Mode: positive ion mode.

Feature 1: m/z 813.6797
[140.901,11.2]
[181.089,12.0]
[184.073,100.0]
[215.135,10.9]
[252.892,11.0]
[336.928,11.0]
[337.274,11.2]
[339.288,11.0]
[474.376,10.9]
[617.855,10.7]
Fragments are those of a sphingomyelin. Mass fits SM 42:2;O2, C47H93N2O6P, as [M+H]+. Observed at 494 s.

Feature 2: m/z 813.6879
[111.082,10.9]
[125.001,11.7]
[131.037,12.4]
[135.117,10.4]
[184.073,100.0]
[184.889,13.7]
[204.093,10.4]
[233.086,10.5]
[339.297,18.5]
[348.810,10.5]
Lipid: SM 42:2;O2 (C47H93N2O6P, [M+H]+). Observed at 500 s.

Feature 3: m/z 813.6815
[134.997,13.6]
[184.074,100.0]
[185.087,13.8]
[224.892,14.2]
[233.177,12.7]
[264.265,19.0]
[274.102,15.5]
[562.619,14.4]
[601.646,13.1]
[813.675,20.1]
SM 42:2;O2, C47H93N2O6P, [M+H]+; sphingomyelin by its class-specific fragments. Observed at 525 s.

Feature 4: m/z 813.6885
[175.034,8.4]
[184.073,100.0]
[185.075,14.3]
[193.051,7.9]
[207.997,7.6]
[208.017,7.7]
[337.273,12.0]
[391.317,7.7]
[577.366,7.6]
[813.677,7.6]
SM 42:2;O2, C47H93N2O6P, [M+H]+; sphingomyelin by its class-specific fragments. Observed at 534 s.

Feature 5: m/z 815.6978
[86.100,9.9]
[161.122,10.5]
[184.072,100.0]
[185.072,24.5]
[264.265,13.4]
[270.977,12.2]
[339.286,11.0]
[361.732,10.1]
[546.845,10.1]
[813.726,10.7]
sphingomyelin; SM 42:1;O2; C47H95N2O6P; [M+H]+. Observed at 557 s.

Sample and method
MS platform: maXis
Study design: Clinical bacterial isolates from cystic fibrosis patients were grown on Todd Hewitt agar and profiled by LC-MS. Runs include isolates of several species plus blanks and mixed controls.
Sample: run type: blank
Study: CF Strains Todd Hewitt Agar
Keywords: Cystic fibrosis, bacterial isolates
Accession: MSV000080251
